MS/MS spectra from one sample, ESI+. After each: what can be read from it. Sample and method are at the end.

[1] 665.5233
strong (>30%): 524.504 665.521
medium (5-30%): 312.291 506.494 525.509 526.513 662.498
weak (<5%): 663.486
Likely formula C35H73N2O7P ([M+H]+, ion C35H74N2O7P+). Class: Organic phosphoric acids and derivatives. Retention 10.9 min.
Fragment ions: 665.521 = C35H74N2O7P+ (precursor) | 524.504 = C33H66NO3+

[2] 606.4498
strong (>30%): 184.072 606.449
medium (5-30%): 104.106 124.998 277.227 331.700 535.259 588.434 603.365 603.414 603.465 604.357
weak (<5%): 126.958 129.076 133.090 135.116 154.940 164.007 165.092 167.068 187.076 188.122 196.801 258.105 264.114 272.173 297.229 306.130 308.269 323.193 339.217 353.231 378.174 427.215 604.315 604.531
Fragments are those of a lysophosphatidylcholine. Mass fits LPC 24:1, C32H64NO7P, as [M+H]+. Retention 10.5 min.
Fragment ions: 606.449 = C32H65NO7P+ (precursor) | 184.072 = C5H15NO4P+ | 135.116 = C10H15+ | 126.958 = C4O3P+ | 104.106 = C5H14NO+

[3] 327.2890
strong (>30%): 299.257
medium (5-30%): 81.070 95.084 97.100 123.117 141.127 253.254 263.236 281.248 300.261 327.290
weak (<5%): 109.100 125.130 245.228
Likely formula C20H38O3 ([M+H]+, ion C20H39O3+). Class: Fatty Acyls. Retention 10.6 min.
Chance of each structure for C20H38O3 [M+H]+: 0.25 ethyl 10-oxooctadecanoate, CCCCCCCCC(=O)CCCCCCCCC(=O)OCC | 0.75 something else
Fragment ions: 327.290 = C20H39O3+ (precursor) | 299.257 = C18H35O3+ | 281.248 = C18H33O2+ | 263.236 = C18H31O+ | 141.127 = C9H17O+ | 123.117 = C9H15+ | 109.100 = C8H13+ | 97.100 = C7H13+ | 81.070 = C6H9+

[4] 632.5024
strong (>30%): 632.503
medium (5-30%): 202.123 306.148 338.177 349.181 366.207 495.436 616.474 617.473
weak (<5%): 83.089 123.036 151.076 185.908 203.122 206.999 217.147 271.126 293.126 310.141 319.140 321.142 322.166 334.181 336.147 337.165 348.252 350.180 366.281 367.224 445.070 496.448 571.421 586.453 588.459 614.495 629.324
Not annotated. Retention 11.8 min.

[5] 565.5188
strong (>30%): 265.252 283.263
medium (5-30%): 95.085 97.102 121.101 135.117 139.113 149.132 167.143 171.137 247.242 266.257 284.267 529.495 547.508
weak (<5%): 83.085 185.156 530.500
Ion formula C36H69O4+; adduct and structure open. Class: Fatty Acyls. Retention 10.5 min.
Fragment ions: 547.508 = C36H67O3+ | 529.495 = C36H65O2+ | 283.263 = C18H35O2+ | 265.252 = C18H33O+ | 247.242 = C18H31+ | 171.137 = C10H19O2+ | 167.143 = C11H19O+ | 149.132 = C11H17+ | 135.117 = C10H15+ | 121.101 = C9H13+ | 97.102 = C7H13+ | 95.085 = C7H11+ | 83.085 = C6H11+

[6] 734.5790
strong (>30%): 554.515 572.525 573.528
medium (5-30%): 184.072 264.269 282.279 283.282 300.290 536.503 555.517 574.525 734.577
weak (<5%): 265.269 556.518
Likely formula C40H79NO10 ([M+H]+, ion C40H80NO10+). Class: Sphingolipids. Retention 11.8 min.
Fragment ions: 734.577 = C40H80NO10+ (precursor) | 572.525 = C34H70NO5+ | 536.503 = C34H66NO3+ | 282.279 = C18H36NO+ | 264.269 = C18H34N+

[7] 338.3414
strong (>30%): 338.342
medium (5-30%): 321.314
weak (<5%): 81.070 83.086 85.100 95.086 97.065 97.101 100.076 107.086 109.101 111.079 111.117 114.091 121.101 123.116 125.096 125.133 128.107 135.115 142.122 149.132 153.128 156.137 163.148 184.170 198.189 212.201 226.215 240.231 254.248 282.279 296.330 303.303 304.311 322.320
Ion formula C22H44NO+; adduct and structure open. Class: Fatty Acyls. Retention 11.5 min.
Fragment ions: 338.342 = C22H44NO+ (precursor) | 321.314 = C22H41O+ | 303.303 = C22H39+ | 296.330 = C20H42N+ | 282.279 = C18H36NO+ | 254.248 = C16H32NO+ | 240.231 = C15H30NO+ | 184.170 = C11H22NO+ | 163.148 = C12H19+ | 156.137 = C9H18NO+ | 149.132 = C11H17+ | 142.122 = C8H16NO+ | 128.107 = C7H14NO+ | 125.133 = C9H17+ | 125.096 = C8H13O+ | 123.116 = C9H15+ | 121.101 = C9H13+ | 114.091 = C6H12NO+ | 111.117 = C8H15+ | 109.101 = C8H13+ | 107.086 = C8H11+ | 100.076 = C5H10NO+ | 97.101 = C7H13+ | 97.065 = C6H9O+ | 85.100 = C6H13+ | 83.086 = C6H11+ | 81.070 = C6H9+

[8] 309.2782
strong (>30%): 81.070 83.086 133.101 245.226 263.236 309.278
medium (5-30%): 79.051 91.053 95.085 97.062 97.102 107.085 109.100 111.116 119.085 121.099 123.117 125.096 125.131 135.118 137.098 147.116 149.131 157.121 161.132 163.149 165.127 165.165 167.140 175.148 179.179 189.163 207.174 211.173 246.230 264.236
Ion formula C20H37O2+; adduct and structure open. Class: Fatty Acyls. Retention 11.7 min.
Fragment ions: 309.278 = C20H37O2+ (precursor) | 263.236 = C18H31O+ | 245.226 = C18H29+ | 207.174 = C14H23O+ | 179.179 = C13H23+ | 165.127 = C11H17O+ | 161.132 = C12H17+ | 157.121 = C9H17O2+ | 149.131 = C11H17+ | 147.116 = C11H15+ | 133.101 = C10H13+ | 125.131 = C9H17+ | 125.096 = C8H13O+ | 123.117 = C9H15+ | 119.085 = C9H11+ | 111.116 = C8H15+ | 109.100 = C8H13+ | 107.085 = C8H11+ | 97.102 = C7H13+ | 95.085 = C7H11+ | 91.053 = C7H7+ | 83.086 = C6H11+ | 81.070 = C6H9+

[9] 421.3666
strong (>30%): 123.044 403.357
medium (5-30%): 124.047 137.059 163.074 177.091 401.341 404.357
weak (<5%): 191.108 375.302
Likely formula C27H48O3 ([M+H]+, ion C27H49O3+). Retention 10.5 min.
Fragment ions: 403.357 = C27H47O2+ | 177.091 = C11H13O2+ | 163.074 = C10H11O2+ | 137.059 = C8H9O2+ | 123.044 = C7H7O2+

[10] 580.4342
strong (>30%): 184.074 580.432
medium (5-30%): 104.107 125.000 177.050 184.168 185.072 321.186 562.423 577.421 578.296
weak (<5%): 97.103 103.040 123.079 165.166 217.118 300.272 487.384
[M+H]+ of LPC 22:0, C30H62NO7P (rule-based lipid annotation). Retention 10.4 min.
Fragment ions: 580.432 = C30H63NO7P+ (precursor) | 562.423 = C30H61NO6P+ | 184.168 = C11H22NO+ | 184.074 = C12H10NO+ | 125.000 = C2H6O4P+ | 104.107 = C5H14NO+ | 103.040 = C4H7O3+

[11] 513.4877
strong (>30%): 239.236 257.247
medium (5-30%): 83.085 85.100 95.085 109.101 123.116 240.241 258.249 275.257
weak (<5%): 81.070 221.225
Ion formula C32H65O4+; adduct and structure open. Class: Fatty Acyls. Retention 10.3 min.
Fragment ions: 275.257 = C16H35O3+ | 257.247 = C16H33O2+ | 239.236 = C16H31O+ | 123.116 = C9H15+ | 109.101 = C8H13+ | 95.085 = C7H11+ | 85.100 = C6H13+ | 83.085 = C6H11+ | 81.070 = C6H9+

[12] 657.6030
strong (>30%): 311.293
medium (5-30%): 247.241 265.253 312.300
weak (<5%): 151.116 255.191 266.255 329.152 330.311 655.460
Ion formula C40H81O6+; adduct and structure open. Class: Fatty Acyls. Retention 10.4 min.
Fragment ions: 311.293 = C20H39O2+ | 247.241 = C18H31+

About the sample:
Species: Mus musculus
Acquired on: maXis
Dataset: CalTech murine model autism study
Keywords: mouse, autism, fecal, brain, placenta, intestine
